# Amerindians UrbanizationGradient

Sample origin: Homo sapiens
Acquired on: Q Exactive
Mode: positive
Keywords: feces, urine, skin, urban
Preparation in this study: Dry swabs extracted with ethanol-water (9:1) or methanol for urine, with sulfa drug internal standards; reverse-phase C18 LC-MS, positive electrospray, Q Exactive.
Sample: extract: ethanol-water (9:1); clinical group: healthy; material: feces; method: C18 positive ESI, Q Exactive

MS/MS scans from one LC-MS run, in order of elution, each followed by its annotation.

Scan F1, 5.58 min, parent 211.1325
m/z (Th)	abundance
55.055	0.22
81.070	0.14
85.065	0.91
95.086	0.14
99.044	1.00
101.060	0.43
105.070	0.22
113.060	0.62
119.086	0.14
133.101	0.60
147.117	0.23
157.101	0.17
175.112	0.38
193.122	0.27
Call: The ion is C12H19O3+. (p = 1.00)

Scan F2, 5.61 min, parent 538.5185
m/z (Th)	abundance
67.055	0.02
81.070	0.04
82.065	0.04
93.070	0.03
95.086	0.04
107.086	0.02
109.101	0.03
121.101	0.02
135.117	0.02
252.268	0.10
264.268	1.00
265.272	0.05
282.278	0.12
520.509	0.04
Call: Cer 18:1;O2/16:0, C34H67NO3, [M+H]+; ceramide by its class-specific fragments.

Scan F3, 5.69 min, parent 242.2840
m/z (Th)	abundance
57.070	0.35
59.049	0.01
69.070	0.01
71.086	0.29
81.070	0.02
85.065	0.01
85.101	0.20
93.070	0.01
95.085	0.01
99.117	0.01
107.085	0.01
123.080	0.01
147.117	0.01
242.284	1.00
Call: The ion is C16H36N+. Likely class: Organonitrogen compounds. Possibly formed in the source. (p = 1.00)

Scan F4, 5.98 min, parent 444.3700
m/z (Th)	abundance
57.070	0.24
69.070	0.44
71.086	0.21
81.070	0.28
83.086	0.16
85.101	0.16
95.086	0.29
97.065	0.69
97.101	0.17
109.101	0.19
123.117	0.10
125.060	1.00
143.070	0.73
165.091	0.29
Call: C25H50NO5+; most likely C25H46O5 as [M+NH4]+. No structure assigned. (p = 0.97)

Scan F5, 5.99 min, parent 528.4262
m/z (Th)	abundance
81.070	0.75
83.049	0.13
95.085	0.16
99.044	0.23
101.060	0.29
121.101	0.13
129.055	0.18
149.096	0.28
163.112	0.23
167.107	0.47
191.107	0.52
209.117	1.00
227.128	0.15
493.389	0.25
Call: C30H58NO6+; most likely C30H54O6 as [M+NH4]+. No structure assigned. (p = 0.95)

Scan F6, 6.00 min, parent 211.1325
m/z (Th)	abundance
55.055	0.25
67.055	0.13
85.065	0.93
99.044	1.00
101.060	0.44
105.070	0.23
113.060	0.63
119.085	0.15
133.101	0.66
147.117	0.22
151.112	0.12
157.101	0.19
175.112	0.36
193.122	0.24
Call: The ion is C12H19O3+. (p = 1.00)

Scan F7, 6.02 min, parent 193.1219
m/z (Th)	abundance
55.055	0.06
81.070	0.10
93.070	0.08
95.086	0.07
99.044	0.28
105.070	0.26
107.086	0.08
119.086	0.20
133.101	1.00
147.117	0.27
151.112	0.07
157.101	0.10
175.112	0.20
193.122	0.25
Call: The ion is C12H17O2+. (p = 1.00) Possibly an in-source product of F6.

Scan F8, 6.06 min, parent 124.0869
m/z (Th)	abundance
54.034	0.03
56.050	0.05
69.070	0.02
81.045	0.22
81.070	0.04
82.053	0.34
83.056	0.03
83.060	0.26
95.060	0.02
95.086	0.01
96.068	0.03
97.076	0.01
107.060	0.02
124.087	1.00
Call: The ion is C6H10N3+. (p = 1.00)

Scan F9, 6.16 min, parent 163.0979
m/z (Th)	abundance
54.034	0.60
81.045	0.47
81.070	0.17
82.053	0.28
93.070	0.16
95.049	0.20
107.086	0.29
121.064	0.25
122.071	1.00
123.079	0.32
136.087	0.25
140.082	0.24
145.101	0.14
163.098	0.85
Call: The ion is C8H11N4+. (p = 1.00)

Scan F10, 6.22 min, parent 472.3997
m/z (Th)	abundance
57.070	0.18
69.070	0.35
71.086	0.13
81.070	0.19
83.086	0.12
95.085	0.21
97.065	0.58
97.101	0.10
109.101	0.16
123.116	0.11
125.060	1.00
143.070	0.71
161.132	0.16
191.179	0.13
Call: C27H54NO5+; most likely C27H50O5 as [M+NH4]+. No structure assigned. (p = 0.97)

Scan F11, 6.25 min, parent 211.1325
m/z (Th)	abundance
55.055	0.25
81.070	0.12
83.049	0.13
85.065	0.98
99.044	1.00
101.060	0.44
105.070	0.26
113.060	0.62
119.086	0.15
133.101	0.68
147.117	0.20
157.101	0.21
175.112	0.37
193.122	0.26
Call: The ion is C12H19O3+. (p = 1.00)

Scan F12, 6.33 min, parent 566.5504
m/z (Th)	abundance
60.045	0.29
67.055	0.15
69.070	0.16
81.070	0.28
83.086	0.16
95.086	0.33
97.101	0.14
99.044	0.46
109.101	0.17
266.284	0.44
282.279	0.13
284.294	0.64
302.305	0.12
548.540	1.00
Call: C36H72NO3+; most likely C36H71NO3 as [M+H]+. No structure assigned. Likely class: Sphingolipids. (p = 0.96)

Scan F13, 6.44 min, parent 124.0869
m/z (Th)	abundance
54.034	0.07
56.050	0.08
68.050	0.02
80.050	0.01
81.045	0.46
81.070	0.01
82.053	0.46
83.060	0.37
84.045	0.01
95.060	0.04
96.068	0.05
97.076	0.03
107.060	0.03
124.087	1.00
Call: The ion is C6H10N3+. (p = 1.00)

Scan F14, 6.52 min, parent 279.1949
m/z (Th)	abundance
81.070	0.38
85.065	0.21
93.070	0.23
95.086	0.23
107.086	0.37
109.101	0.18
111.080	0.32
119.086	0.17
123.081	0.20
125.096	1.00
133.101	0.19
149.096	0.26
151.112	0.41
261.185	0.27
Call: The ion is C17H27O3+. (p = 1.00)

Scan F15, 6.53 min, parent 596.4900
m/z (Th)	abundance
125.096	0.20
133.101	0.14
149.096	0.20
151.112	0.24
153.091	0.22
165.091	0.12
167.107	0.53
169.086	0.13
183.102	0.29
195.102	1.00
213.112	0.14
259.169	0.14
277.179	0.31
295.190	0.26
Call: C35H66NO6+; most likely C35H62O6 as [M+NH4]+. No structure assigned. (p = 0.95)

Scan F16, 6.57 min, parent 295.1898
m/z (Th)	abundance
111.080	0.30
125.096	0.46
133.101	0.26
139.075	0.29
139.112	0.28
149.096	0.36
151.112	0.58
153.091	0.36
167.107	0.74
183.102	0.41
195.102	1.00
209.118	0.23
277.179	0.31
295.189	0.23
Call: The ion is C17H27O4+. (p = 0.99)

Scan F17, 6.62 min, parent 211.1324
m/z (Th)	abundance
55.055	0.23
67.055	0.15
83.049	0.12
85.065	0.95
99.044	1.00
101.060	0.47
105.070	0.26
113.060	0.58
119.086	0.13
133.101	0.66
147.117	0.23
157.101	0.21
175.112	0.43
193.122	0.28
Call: The ion is C12H19O3+. (p = 1.00)

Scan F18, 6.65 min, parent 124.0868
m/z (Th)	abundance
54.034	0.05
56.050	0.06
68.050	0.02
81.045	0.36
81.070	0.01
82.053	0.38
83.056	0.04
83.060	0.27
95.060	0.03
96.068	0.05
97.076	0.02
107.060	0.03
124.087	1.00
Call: The ion is C6H10N3+. (p = 1.00)

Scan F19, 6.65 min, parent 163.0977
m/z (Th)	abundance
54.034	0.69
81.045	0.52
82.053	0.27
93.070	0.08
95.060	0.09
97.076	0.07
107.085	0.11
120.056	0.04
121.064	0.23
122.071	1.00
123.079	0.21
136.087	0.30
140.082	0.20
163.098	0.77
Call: The ion is C8H11N4+. (p = 1.00)

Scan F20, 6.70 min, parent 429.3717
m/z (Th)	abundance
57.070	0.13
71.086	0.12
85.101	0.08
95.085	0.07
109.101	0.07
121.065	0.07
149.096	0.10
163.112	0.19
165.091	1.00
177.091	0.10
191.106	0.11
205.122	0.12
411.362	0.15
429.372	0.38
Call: The ion is C29H49O2+. Likely class: Prenol lipids. (p = 0.99)

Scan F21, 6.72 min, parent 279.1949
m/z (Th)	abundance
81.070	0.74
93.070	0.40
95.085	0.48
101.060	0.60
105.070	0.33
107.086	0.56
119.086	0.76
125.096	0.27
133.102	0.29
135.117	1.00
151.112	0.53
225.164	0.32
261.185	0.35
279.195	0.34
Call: The ion is C17H27O3+. (p = 0.99)

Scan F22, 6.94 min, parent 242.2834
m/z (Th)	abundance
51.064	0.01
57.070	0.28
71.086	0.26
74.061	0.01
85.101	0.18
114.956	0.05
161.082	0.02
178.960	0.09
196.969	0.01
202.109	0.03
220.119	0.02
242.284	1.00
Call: The ion is C16H36N+. Likely class: Organonitrogen compounds. (p = 1.00)

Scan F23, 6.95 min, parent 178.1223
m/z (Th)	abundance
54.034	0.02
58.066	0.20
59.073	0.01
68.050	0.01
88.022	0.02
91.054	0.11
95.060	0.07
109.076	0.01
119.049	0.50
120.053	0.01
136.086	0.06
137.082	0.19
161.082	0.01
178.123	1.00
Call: The ion is C11H16NO+. (p = 1.00).
Candidates for C11H16NO [M]+, with the chance of each: trimethyl(phenacyl)azanium, C[N+](C)(C)CC(=O)c1ccccc1, p=45%; (4-formylphenyl)methyl-trimethylazanium, C[N+](C)(C)Cc1ccc(C=O)cc1, p=7%; trimethyl-(2-oxo-1-phenylethyl)azanium, C[N+](C)(C)C(C=O)c1ccccc1, p=4%; none of these, p=44%

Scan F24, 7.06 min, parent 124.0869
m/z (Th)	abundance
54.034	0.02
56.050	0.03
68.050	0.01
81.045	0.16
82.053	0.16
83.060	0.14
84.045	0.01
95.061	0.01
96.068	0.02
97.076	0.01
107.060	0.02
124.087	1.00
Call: The ion is C6H10N3+. (p = 1.00)

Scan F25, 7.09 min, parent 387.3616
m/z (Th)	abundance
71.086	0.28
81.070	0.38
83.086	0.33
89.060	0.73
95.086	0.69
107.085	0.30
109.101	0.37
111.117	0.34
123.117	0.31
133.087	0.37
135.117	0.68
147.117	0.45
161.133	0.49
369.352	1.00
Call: C27H47O+; most likely C27H46O as [M+H]+. No structure assigned. (p = 0.95)

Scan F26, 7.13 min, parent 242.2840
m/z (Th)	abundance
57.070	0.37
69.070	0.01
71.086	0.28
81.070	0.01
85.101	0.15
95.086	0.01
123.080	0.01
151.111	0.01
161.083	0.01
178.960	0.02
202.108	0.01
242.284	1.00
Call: The ion is C16H36N+. Likely class: Organonitrogen compounds. (p = 1.00)

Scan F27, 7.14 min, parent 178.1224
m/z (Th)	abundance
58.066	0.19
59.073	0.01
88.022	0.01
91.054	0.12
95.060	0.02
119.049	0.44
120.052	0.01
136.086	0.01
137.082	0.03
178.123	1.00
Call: The ion is C11H16NO+. Likely class: Benzene and substituted derivatives. (p = 1.00).
Candidates for C11H16NO [M]+, with the chance of each: (3-formylphenyl)methyl-trimethylazanium, C[N+](C)(C)Cc1cccc(C=O)c1, p=18%; (2-formylphenyl)methyl-trimethylazanium, C[N+](C)(C)Cc1ccccc1C=O, p=18%; trimethyl(phenacyl)azanium, C[N+](C)(C)CC(=O)c1ccccc1, p=16%; (4-formylphenyl)methyl-trimethylazanium, C[N+](C)(C)Cc1ccc(C=O)cc1, p=4%; none of these, p=44%

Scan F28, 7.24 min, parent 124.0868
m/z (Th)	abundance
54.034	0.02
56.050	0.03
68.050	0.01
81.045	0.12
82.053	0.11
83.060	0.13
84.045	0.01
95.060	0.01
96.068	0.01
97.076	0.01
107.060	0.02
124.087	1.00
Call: The ion is C6H10N3+. (p = 1.00)

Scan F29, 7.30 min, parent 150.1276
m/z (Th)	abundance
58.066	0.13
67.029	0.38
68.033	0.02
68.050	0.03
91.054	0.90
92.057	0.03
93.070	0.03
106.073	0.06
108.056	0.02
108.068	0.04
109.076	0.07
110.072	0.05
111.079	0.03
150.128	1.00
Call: The ion is C10H16N+. Likely class: Benzene and substituted derivatives. (p = 1.00)

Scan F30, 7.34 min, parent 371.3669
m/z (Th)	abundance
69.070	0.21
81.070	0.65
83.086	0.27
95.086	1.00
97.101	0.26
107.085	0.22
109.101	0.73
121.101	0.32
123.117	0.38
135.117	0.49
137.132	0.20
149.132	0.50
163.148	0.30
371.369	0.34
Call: The ion is C27H47+. Likely class: Steroids and steroid derivatives. (p = 1.00)

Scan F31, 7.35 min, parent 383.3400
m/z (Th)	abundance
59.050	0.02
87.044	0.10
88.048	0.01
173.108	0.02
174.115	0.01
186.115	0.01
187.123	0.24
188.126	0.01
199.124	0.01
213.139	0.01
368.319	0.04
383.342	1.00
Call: The ion is C26H43N2+. (p = 0.91)

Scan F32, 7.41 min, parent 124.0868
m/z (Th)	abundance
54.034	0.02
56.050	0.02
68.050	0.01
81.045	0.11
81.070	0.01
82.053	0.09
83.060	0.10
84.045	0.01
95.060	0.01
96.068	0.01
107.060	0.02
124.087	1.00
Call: The ion is C6H10N3+. (p = 1.00)

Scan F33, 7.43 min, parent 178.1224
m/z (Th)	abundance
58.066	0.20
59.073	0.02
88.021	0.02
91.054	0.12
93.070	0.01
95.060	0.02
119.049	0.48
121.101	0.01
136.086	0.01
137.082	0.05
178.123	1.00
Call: The ion is C11H16NO+. (p = 1.00).
Candidates for C11H16NO [M]+, with the chance of each: (3-formylphenyl)methyl-trimethylazanium, C[N+](C)(C)Cc1cccc(C=O)c1, p=18%; (2-formylphenyl)methyl-trimethylazanium, C[N+](C)(C)Cc1ccccc1C=O, p=18%; trimethyl(phenacyl)azanium, C[N+](C)(C)CC(=O)c1ccccc1, p=16%; (4-formylphenyl)methyl-trimethylazanium, C[N+](C)(C)Cc1ccc(C=O)cc1, p=4%; none of these, p=44%
